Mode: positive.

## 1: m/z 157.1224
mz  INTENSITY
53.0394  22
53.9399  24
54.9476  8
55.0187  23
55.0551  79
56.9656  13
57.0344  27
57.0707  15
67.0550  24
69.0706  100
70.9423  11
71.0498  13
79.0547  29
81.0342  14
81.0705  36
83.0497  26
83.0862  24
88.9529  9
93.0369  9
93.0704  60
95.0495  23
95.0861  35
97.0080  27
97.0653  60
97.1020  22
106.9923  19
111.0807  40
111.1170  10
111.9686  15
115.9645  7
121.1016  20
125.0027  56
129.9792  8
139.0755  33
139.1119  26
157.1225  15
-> C9H17O2+; most likely C9H16O2 as [M+H]+. No structure assigned. Likely class: Lactones. Estimated probability 0.89. Observed at 0.3 min.
Peaks:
157.1225 = precursor
139.1119 = C9H15O+ (loss of H2O)
121.1016 = C9H13+ (loss of 2 H2O)
111.1170 = C8H15+ (loss of CH2O2)
111.0807 = C7H11O+ (loss of C2H6O)
97.1020 = C7H13+ (loss of C2H4O2)
97.0653 = C6H9O+ (loss of C3H8O)
95.0861 = C7H11+ (loss of C2H6O2)
95.0495 = C6H7O+ (loss of C3H10O)
93.0704 = C7H9+ (loss of C2H8O2)
83.0862 = C6H11+ (loss of C3H6O2)
83.0497 = C5H7O+ (loss of C4H10O)
81.0705 = C6H9+ (loss of C3H8O2)
81.0342 = C5H5O+ (loss of C4H12O)
79.0547 = C6H7+ (loss of C3H10O2)
71.0498 = C4H7O+ (loss of C5H10O)
69.0706 = C5H9+ (loss of C4H8O2)
67.0550 = C5H7+ (loss of C4H10O2)
57.0707 = C4H9+ (loss of C5H8O2)
57.0344 = C3H5O+ (loss of C6H12O)
55.0551 = C4H7+ (loss of C5H10O2)
55.0187 = C3H3O+ (loss of C6H14O)
53.0394 = C4H5+ (loss of C5H12O2)
Possible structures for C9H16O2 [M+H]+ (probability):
0.28 Delta-nonalactone, CCCCC1CCCC(=O)O1
0.14 -Nonanolactone, CCCCCC1CCC(=O)O1
0.05 3-Methyl-4-octanolide, CCCCC1OC(=O)CC1C
0.03 4-Hydroxynonenal, CCCCCC(O)C=CC=O
0.50 other

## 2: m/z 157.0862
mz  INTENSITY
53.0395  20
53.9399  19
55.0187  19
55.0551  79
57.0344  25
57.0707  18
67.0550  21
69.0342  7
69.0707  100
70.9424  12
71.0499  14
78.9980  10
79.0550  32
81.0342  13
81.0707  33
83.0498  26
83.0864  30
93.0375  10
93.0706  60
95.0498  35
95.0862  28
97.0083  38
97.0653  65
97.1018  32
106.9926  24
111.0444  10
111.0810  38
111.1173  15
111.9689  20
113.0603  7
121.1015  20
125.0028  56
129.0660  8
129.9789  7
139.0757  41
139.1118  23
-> Ion formula C8H13O3+; adduct and structure open. Estimated probability 1.00. Observed at 0.3 min.
Peaks:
139.0757 = C8H11O2+ (loss of H2O)
113.0603 = C6H9O2+ (loss of C2H4O)
111.0810 = C7H11O+ (loss of CH2O2)
111.0444 = C6H7O2+ (loss of C2H6O)
97.0653 = C6H9O+ (loss of C2H4O2)
95.0862 = C7H11+ (loss of CH2O3)
95.0498 = C6H7O+ (loss of C2H6O2)
93.0706 = C7H9+ (loss of CH2O2 + H2O)
83.0864 = C6H11+ (loss of C2H2O3)
83.0498 = C5H7O+ (loss of C3H6O2)
81.0707 = C6H9+ (loss of C2H4O3)
81.0342 = C5H5O+ (loss of C3H8O2)
79.0550 = C6H7+ (loss of C2H6O3)
71.0499 = C4H7O+ (loss of C4H6O2)
69.0707 = C5H9+ (loss of C3H4O3)
69.0342 = C4H5O+ (loss of C4H8O2)
67.0550 = C5H7+ (loss of C3H6O3)
57.0707 = C4H9+ (loss of C4H4O3)
57.0344 = C3H5O+ (loss of C5H8O2)
55.0551 = C4H7+ (loss of C4H6O3)
55.0187 = C3H3O+ (loss of C5H10O2)
53.0395 = C4H5+ (loss of C4H8O3)

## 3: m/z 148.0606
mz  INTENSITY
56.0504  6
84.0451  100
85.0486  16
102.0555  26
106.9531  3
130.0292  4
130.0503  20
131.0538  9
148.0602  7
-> [M+H]+ of glutamic acid (C5H9NO4); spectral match. NC(CCC(=O)O)C(=O)O. Compound class: Organic acids and derivatives / Carboxylic acids and derivatives. Observed at 0.8 min.
Peaks:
148.0602 = precursor
130.0503 = C5H8NO3+ (loss of H2O)
102.0555 = C4H8NO2+ (loss of CH2O2)
84.0451 = C4H6NO+ (loss of CH2O2 + H2O)
56.0504 = C3H6N+ (loss of C2H4O4)

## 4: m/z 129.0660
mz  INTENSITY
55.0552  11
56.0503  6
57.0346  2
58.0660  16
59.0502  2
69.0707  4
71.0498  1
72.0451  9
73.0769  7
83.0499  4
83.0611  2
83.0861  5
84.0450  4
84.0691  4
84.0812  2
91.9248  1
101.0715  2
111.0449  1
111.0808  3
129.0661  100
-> Ion formula C5H9N2O2+; adduct and structure open. Estimated probability 0.97. Observed at 1.0 min.
Peaks:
129.0661 = precursor
101.0715 = C4H9N2O+ (loss of CO)
84.0450 = C4H6NO+ (loss of CH3NO)
83.0611 = C4H7N2+ (loss of CH2O2)
73.0769 = C3H9N2+ (loss of C2O2)
72.0451 = C3H6NO+ (loss of C2H3NO)
71.0498 = C4H7O+ (loss of CH2N2O)
59.0502 = C3H7O+ (loss of C2H2N2O)
58.0660 = C3H8N+ (loss of C2HNO2)
57.0346 = C3H5O+ (loss of C2H4N2O)
56.0503 = C3H6N+ (loss of C2H3NO2)
55.0552 = C4H7+ (loss of CH2N2O2)

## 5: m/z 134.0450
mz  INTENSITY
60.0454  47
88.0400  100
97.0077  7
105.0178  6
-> C4H8NO4+; most likely C4H7NO4 as [M+H]+. No structure assigned. Likely class: Carboxylic acids and derivatives. Estimated probability 0.97. Observed at 1.1 min.
Peaks:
105.0178 = C3H5O4+ (loss of CH3N)
88.0400 = C3H6NO2+ (loss of CH2O2)
60.0454 = C2H6NO+ (loss of C2H2O3)
Possible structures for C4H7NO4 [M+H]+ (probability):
0.47 Iminodiacetic acid, O=C(O)CNCC(=O)O
0.53 other

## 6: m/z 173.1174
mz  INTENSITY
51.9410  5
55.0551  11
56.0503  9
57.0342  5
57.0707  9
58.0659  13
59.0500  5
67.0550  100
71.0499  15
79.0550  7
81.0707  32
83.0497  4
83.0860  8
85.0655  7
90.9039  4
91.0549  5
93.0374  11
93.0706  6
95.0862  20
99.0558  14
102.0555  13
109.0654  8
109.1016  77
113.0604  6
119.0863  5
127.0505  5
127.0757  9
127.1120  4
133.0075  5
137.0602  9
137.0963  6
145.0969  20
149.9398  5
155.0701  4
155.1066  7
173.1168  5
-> C9H17O3+; most likely C9H16O3 as [M+H]+. No structure assigned. Estimated probability 0.92. Observed at 1.2 min.
Peaks:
173.1168 = precursor
155.1066 = C9H15O2+ (loss of H2O)
137.0963 = C9H13O+ (loss of 2 H2O)
127.0757 = C7H11O2+ (loss of C2H6O)
119.0863 = C9H11+ (loss of 3 H2O)
113.0604 = C6H9O2+ (loss of C3H8O)
109.1016 = C8H13+ (loss of CH2O2 + H2O)
109.0654 = C7H9O+ (loss of C2H8O2)
95.0862 = C7H11+ (loss of C2H6O3)
93.0706 = C7H9+ (loss of C2H8O3)
91.0549 = C7H7+ (loss of C2H10O3)
85.0655 = C5H9O+ (loss of C4H8O2)
83.0860 = C6H11+ (loss of C3H6O3)
83.0497 = C5H7O+ (loss of C4H10O2)
81.0707 = C6H9+ (loss of C3H8O3)
79.0550 = C6H7+ (loss of C3H10O3)
71.0499 = C4H7O+ (loss of C5H10O2)
67.0550 = C5H7+ (loss of C4H10O3)
59.0500 = C3H7O+ (loss of C6H10O2)
57.0707 = C4H9+ (loss of C5H8O3)
57.0342 = C3H5O+ (loss of C6H12O2)
55.0551 = C4H7+ (loss of C5H10O3)

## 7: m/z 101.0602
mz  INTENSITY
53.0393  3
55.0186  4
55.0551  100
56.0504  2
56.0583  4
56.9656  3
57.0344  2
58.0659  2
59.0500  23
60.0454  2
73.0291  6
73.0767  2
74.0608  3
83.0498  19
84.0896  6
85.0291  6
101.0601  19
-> C5H9O2+; most likely C5H8O2 as [M+H]+. No structure assigned. Likely class: Lactones. Estimated probability 0.95. Observed at 1.9 min.
Peaks:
101.0601 = precursor
85.0291 = C4H5O2+ (loss of CH4)
83.0498 = C5H7O+ (loss of H2O)
73.0291 = C3H5O2+ (loss of C2H4)
59.0500 = C3H7O+ (loss of C2H2O)
55.0551 = C4H7+ (loss of CH2O2)
Possible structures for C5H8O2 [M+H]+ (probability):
0.23 5-valerolactone, O=C1CCCCO1
0.09 pent-2-enoic acid, CCC=CC(=O)O
0.05 4-ethyloxetan-2-one, CCC1CC(=O)O1
0.63 other

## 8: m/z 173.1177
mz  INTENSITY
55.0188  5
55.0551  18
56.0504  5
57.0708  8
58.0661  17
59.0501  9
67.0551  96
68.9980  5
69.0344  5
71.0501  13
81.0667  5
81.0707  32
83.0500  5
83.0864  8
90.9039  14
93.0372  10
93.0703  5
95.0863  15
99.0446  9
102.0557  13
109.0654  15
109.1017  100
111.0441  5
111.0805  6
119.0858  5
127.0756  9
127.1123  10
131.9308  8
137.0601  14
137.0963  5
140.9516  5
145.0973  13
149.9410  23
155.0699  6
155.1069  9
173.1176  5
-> Ion formula C9H17O3+; adduct and structure open. Estimated probability 0.98. Observed at 2.3 min.
Peaks:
173.1176 = precursor
155.1069 = C9H15O2+ (loss of H2O)
137.0963 = C9H13O+ (loss of 2 H2O)
127.1123 = C8H15O+ (loss of CH2O2)
127.0756 = C7H11O2+ (loss of C2H6O)
119.0858 = C9H11+ (loss of 3 H2O)
111.0805 = C7H11O+ (loss of C2H6O2)
111.0441 = C6H7O2+ (loss of C3H10O)
109.1017 = C8H13+ (loss of CH2O2 + H2O)
109.0654 = C7H9O+ (loss of C2H8O2)
99.0446 = C5H7O2+ (loss of C4H10O)
95.0863 = C7H11+ (loss of C2H6O3)
93.0703 = C7H9+ (loss of C2H8O3)
83.0864 = C6H11+ (loss of C3H6O3)
83.0500 = C5H7O+ (loss of C4H10O2)
81.0707 = C6H9+ (loss of C3H8O3)
71.0501 = C4H7O+ (loss of C5H10O2)
69.0344 = C4H5O+ (loss of C5H12O2)
68.9980 = C3HO2+ (loss of C6H16O)
67.0551 = C5H7+ (loss of C4H10O3)
59.0501 = C3H7O+ (loss of C6H10O2)
57.0708 = C4H9+ (loss of C5H8O3)
55.0551 = C4H7+ (loss of C5H10O3)
55.0188 = C3H3O+ (loss of C6H14O2)

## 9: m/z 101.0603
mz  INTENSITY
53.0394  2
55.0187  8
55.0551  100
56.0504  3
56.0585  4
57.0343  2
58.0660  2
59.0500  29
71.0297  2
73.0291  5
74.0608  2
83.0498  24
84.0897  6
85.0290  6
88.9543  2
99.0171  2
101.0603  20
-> C5H9O2+; most likely C5H8O2 as [M+H]+. No structure assigned. Likely class: Lactones. Estimated probability 0.95. Observed at 3.7 min.
Peaks:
101.0603 = precursor
85.0290 = C4H5O2+ (loss of CH4)
83.0498 = C5H7O+ (loss of H2O)
73.0291 = C3H5O2+ (loss of C2H4)
59.0500 = C3H7O+ (loss of C2H2O)
55.0551 = C4H7+ (loss of CH2O2)
55.0187 = C3H3O+ (loss of C2H6O)
Possible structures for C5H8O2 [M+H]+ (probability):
0.24 5-valerolactone, O=C1CCCCO1
0.09 pent-2-enoic acid, CCC=CC(=O)O
0.05 4-ethyloxetan-2-one, CCC1CC(=O)O1
0.62 other

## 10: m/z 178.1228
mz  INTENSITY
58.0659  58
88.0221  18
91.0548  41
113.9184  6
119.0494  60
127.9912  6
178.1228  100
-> Ion formula C11H16NO+; adduct and structure open. Estimated probability 1.00. Observed at 4.3 min.
Peaks:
178.1228 = precursor
119.0494 = C8H7O+ (loss of C3H9N)
91.0548 = C7H7+ (loss of C4H9NO)
58.0659 = C3H8N+ (loss of C8H8O)
Possible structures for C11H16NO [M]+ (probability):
0.34 (3-formylphenyl)methyl-trimethylazanium, C[N+](C)(C)Cc1cccc(C=O)c1
0.27 (2-formylphenyl)methyl-trimethylazanium, C[N+](C)(C)Cc1ccccc1C=O
0.16 trimethyl(phenacyl)azanium, C[N+](C)(C)CC(=O)c1ccccc1
0.04 (4-formylphenyl)methyl-trimethylazanium, C[N+](C)(C)Cc1ccc(C=O)cc1
0.19 other

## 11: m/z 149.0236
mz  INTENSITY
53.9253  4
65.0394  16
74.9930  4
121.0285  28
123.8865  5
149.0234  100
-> Ion formula C8H5O3+; adduct and structure open. Estimated probability 1.00. Observed at 5.0 min.
Peaks:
149.0234 = precursor
121.0285 = C7H5O2+ (loss of CO)
65.0394 = C5H5+ (loss of C3O3)

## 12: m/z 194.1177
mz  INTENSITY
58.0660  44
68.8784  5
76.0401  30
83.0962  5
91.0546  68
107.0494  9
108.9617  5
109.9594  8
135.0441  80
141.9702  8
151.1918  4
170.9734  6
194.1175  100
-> Ion formula C11H16NO2+; adduct and structure open. Estimated probability 1.00. Observed at 5.2 min.
Peaks:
194.1175 = precursor
135.0441 = C8H7O2+ (loss of C3H9N)
107.0494 = C7H7O+ (loss of C4H9NO)
91.0546 = C7H7+ (loss of C4H9NO2)
76.0401 = C2H6NO2+ (loss of C9H10)
58.0660 = C3H8N+ (loss of C8H8O2)

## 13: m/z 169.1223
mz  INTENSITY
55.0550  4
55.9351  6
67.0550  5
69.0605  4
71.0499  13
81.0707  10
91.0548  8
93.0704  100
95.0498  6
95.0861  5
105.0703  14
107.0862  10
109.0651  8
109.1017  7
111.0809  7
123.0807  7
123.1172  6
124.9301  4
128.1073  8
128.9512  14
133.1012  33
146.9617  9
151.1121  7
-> C10H17O2+; most likely C10H16O2 as [M+H]+. No structure assigned. Estimated probability 0.89. Observed at 6.3 min.
Peaks:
151.1121 = C10H15O+ (loss of H2O)
133.1012 = C10H13+ (loss of 2 H2O)
123.1172 = C9H15+ (loss of CH2O2)
123.0807 = C8H11O+ (loss of C2H6O)
111.0809 = C7H11O+ (loss of C3H6O)
109.1017 = C8H13+ (loss of C2H4O2)
109.0651 = C7H9O+ (loss of C3H8O)
107.0862 = C8H11+ (loss of C2H6O2)
105.0703 = C8H9+ (loss of C2H8O2)
95.0861 = C7H11+ (loss of C3H6O2)
95.0498 = C6H7O+ (loss of C4H10O)
93.0704 = C7H9+ (loss of C3H8O2)
91.0548 = C7H7+ (loss of C3H10O2)
81.0707 = C6H9+ (loss of C4H8O2)
71.0499 = C4H7O+ (loss of C6H10O)
67.0550 = C5H7+ (loss of C5H10O2)
55.0550 = C4H7+ (loss of C6H10O2)

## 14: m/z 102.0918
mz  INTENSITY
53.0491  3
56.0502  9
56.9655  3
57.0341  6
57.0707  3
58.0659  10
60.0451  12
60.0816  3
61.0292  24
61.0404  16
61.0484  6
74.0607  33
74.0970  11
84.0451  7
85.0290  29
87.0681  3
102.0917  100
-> Ion formula C5H12NO+; adduct and structure open. Estimated probability 0.91. Observed at 7.1 min.
Peaks:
102.0917 = precursor
74.0970 = C4H12N+ (loss of CO)
74.0607 = C3H8NO+ (loss of C2H4)
60.0816 = C3H10N+ (loss of C2H2O)
60.0451 = C2H6NO+ (loss of C3H6)
58.0659 = C3H8N+ (loss of C2H4O)
57.0707 = C4H9+ (loss of CH3NO)
57.0341 = C3H5O+ (loss of C2H7N)
56.0502 = C3H6N+ (loss of C2H6O)

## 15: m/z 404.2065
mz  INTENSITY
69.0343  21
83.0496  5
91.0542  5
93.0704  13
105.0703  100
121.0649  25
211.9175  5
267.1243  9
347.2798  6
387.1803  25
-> C22H30NO6+; most likely C22H26O6 as [M+NH4]+. No structure assigned. Estimated probability 0.95. Observed at 7.9 min.
Peaks:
387.1803 = C22H27O6+ (loss of NH3)
267.1243 = C14H19O5+ (loss of C8H11NO)
121.0649 = C8H9O+
105.0703 = C8H9+
93.0704 = C7H9+
91.0542 = C7H7+
83.0496 = C5H7O+
69.0343 = C4H5O+
Possible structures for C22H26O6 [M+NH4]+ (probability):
0.47 Cc1ccc(C2OC3COC(c4ccc(C)cc4)OC3C(C(O)CO)O2)cc1
0.06 Cc1cccc(C2OC3COC(c4cccc(C)c4)OC3C(C(O)CO)O2)c1
0.05 Cc1ccccc1C1OC2COC(c3ccccc3C)OC2C(C(O)CO)O1
0.04 Cc1ccc(C2OCC(C3OC(c4ccc(C)cc4)OC3C(O)CO)O2)cc1
0.38 other

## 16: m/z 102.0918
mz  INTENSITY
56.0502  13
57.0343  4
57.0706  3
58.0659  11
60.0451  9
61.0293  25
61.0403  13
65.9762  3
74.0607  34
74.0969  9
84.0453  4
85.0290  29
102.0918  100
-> Ion formula C5H12NO+; adduct and structure open. Estimated probability 0.91. Observed at 8.3 min.
Peaks:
102.0918 = precursor
74.0969 = C4H12N+ (loss of CO)
74.0607 = C3H8NO+ (loss of C2H4)
60.0451 = C2H6NO+ (loss of C3H6)
58.0659 = C3H8N+ (loss of C2H4O)
57.0706 = C4H9+ (loss of CH3NO)
57.0343 = C3H5O+ (loss of C2H7N)
56.0502 = C3H6N+ (loss of C2H6O)

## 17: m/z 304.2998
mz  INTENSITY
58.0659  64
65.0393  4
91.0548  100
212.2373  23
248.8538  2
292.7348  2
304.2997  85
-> [M]+ of C21H38N: Benzododecinium, CCCCCCCCCCCC[N+](C)(C)Cc1ccccc1, or an isomer much like it. Likely class: Benzene and substituted derivatives. Estimated probability 0.97. Observed at 8.7 min.
Peaks:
304.2997 = precursor
212.2373 = C14H30N+ (loss of C7H8)
91.0548 = C7H7+
65.0393 = C5H5+
58.0659 = C3H8N+
Possible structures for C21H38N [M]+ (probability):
0.97 Benzododecinium, CCCCCCCCCCCC[N+](C)(C)Cc1ccccc1
0.03 other

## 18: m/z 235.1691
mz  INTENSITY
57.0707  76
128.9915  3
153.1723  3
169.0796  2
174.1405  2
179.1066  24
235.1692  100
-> C15H23O2+; most likely C15H22O2 as [M+H]+. No structure assigned. Estimated probability 0.95. Observed at 11.2 min.
Peaks:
235.1692 = precursor
179.1066 = C11H15O2+ (loss of C4H8)
57.0707 = C4H9+ (loss of C11H14O2)
Possible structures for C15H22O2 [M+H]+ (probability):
0.50 3,5-Ditert-butyl-4-hydroxybenzaldehyde, CC(C)(C)c1cc(C=O)cc(C(C)(C)C)c1O
0.08 3,5-Di-tert-butylsalicylaldehyde, CC(C)(C)c1cc(C=O)c(O)c(C(C)(C)C)c1
0.06 2-methylpropyl 4-tert-butylbenzoate, CC(C)COC(=O)c1ccc(C(C)(C)C)cc1
0.36 other

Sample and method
Instrument: Q Exactive
Run type: pooled QC
Title: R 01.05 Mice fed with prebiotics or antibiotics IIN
Keywords: Mice serum, antibiotics, prebiotics
